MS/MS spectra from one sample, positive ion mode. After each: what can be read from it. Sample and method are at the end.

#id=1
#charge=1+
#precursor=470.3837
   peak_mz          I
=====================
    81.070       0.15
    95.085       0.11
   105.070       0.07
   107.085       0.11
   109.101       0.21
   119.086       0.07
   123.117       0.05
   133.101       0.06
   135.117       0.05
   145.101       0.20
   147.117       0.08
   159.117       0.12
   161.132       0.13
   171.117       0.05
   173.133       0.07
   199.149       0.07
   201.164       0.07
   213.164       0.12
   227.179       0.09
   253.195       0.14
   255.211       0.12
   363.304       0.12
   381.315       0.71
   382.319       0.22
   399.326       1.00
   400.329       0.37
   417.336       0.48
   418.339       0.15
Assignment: Peaks explained: 417.336 C27H45O3+, 399.326 C27H43O2+, 381.315 C27H41O+, 145.101 C11H13+, 109.101 C8H13+, 81.070 C6H9+. Likely formula C27H48O5 ([M+NH4]+, ion C27H52NO5+). Class: Steroids and steroid derivatives. Estimated probability 0.99. tR 4.3 min.
Chance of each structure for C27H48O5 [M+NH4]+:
- 5beta-Bufol, CC(CCCC(C)(O)CO)C1CCC2C3C(O)CC4CC(O)CCC4(C)C3CC(O)C12C 0.14
- 5b-Cholestane-3a,7a,12a,24,25-pentol, CC(CCC(O)C(C)(C)O)C1CCC2C3C(O)CC4CC(O)CCC4(C)C3CC(O)C12C 0.08
- 5b-Cholestane-3a,7a,12a,23R,25-pentol, CC(CC(O)CC(C)(C)O)C1CCC2C3C(O)CC4CC(O)CCC4(C)C3CC(O)C12C 0.05
- 5beta-cholestane-3alpha,7alpha,12alpha,24,26-pentol, CC(CO)C(O)CCC(C)C1CCC2C3C(O)CC4CC(O)CCC4(C)C3CC(O)C12C 0.04
- something else 0.69

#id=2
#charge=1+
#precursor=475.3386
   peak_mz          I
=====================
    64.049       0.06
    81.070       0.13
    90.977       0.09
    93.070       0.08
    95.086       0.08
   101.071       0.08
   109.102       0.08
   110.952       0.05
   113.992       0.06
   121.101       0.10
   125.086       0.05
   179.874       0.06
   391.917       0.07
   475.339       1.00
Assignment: Likely formula C27H48O5 ([M+Na]+, ion C27H48NaO5+). Class: Steroids and steroid derivatives. This ion alone may not settle the call. Estimated probability 0.92. tR 4.3 min.

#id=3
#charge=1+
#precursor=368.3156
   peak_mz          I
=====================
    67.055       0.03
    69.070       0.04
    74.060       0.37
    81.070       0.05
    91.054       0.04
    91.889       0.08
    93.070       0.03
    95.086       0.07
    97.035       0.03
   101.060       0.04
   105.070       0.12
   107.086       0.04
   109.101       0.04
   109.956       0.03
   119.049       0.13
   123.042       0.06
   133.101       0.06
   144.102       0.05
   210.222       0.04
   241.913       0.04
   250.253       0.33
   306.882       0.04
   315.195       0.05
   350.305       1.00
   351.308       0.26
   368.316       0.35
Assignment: The ion is C22H42NO3+. Estimated probability 1.00. tR 4.4 min.

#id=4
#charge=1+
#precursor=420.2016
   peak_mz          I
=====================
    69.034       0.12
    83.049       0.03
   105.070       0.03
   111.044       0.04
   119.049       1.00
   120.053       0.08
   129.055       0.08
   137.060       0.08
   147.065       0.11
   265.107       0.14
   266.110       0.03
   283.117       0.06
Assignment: Assigned ions: 265.107 C14H17O5+, 119.049 C8H7O+. Likely formula C22H26O7 ([M+NH4]+, ion C22H30NO7+). Class: Benzene and substituted derivatives. Estimated probability 0.98. tR 4.4 min.

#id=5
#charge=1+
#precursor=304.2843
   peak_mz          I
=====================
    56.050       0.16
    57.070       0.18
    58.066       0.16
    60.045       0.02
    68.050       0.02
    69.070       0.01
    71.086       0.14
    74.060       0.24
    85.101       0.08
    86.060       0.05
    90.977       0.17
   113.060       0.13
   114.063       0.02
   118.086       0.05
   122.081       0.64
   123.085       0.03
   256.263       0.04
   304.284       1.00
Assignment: Assigned ions: 122.081 C4H12NO3+, 74.060 C3H8NO+, 58.066 C3H8N+, 57.070 C4H9+. The ion is C17H38NO3+. Estimated probability 0.96. tR 4.4 min.

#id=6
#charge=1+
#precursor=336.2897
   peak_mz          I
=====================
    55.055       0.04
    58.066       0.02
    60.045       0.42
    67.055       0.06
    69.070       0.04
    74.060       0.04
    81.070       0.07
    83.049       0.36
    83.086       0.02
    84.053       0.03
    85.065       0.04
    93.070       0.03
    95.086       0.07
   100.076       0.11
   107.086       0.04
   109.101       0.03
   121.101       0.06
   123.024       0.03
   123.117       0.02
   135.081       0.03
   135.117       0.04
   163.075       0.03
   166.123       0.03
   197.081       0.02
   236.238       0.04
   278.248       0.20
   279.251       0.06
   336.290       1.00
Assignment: Main product ions: 83.049 C5H7O+, 60.045 C2H6NO+. The ion is C21H38NO2+. Estimated probability 0.99. tR 4.6 min.

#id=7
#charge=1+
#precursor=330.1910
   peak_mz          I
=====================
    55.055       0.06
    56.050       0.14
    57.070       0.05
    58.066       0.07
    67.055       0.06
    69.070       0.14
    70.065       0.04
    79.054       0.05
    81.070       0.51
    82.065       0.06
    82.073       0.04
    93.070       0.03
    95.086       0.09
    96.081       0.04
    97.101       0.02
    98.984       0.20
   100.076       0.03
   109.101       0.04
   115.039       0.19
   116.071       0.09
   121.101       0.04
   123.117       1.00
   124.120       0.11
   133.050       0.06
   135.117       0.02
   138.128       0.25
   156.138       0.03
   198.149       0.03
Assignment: Likely formula C16H27NO6 ([M+H]+, ion C16H28NO6+). Class: Fatty Acyls. Estimated probability 0.97. tR 4.6 min.

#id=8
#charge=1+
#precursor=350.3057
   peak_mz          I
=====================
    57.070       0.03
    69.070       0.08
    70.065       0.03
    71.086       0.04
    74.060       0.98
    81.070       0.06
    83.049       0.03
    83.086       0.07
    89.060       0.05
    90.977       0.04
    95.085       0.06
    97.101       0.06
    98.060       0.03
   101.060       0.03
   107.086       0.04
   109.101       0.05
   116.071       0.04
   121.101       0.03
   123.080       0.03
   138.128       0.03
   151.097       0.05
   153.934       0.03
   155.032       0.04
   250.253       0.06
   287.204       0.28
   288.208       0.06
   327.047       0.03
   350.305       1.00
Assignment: Fragments: 250.253 C17H32N+, 83.086 C6H11+, 74.060 C3H8NO+, 69.070 C5H9+. The ion is C22H40NO2+. Estimated probability 0.99. tR 4.6 min.

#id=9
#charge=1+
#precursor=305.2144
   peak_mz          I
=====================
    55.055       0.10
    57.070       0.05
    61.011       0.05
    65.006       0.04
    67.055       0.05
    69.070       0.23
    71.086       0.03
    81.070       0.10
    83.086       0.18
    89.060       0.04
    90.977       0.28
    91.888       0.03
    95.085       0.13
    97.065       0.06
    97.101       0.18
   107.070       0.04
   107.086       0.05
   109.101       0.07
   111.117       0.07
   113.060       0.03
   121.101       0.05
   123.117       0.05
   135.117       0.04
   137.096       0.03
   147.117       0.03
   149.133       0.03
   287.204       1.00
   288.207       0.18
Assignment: Likely formula C16H32O3S ([M+H]+, ion C16H33O3S+). Estimated probability 0.94. tR 4.6 min.

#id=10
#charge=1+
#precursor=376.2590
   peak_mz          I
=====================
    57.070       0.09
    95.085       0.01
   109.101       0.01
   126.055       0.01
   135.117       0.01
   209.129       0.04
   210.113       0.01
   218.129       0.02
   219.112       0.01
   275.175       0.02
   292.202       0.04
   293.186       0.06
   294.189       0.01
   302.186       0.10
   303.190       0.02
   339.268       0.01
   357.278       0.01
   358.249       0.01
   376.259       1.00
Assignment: Fragment formulas: 302.186 C17H24N3O2+, 293.186 C16H25N2O3+, 209.129 C11H17N2O2+, 57.070 C4H9+. The ion is C21H34N3O3+. Estimated probability 0.93. tR 4.7 min.

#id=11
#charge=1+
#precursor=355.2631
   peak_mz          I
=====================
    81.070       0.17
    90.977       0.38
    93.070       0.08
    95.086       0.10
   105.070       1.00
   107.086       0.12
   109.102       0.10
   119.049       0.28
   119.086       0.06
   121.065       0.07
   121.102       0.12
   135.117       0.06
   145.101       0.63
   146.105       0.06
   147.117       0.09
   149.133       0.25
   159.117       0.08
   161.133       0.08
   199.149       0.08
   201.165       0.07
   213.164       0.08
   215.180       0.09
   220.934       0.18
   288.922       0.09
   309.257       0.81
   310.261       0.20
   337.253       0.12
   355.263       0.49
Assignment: Fragments: 309.257 C23H33+, 145.101 C11H13+, 119.049 C8H7O+, 105.070 C8H9+. The ion is C24H35O2+. Class: Steroids and steroid derivatives. Estimated probability 1.00. tR 4.7 min.

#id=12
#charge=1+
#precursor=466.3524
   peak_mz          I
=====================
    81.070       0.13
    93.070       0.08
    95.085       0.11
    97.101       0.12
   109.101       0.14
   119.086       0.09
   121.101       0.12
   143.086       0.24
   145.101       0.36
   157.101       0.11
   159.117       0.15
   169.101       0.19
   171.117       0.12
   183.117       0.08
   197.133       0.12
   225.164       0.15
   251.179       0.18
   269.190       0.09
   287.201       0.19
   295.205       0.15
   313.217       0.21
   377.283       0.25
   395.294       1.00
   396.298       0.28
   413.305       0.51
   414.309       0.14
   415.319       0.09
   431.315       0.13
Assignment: Likely formula C27H44O5 ([M+NH4]+, ion C27H48NO5+). Class: Steroids and steroid derivatives. Estimated probability 0.97. tR 4.7 min.
Chance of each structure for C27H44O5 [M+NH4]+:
- 3alpha,12alpha-Dihydroxy-7-oxo-5beta-cholestan-26-oic acid, CC(CCCC(C)C1CCC2C3C(=O)CC4CC(O)CCC4(C)C3CC(O)C12C)C(=O)O 0.15
- CC1(C)CCC(C(C)(O)C2CCC3(O)C4=CCC5CC(O)C(O)CC5(C)C4CCC23C)O1 0.04
- something else 0.81

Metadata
Source: Homo sapiens
Mass spectrometer: Q Exactive
This injection: method: positive mode, Q Exactive; clinical group: schizophrenia; material: stool
Study: Schizophrenia and aging study
Tags: Metabolomics, Stool, LC/MS
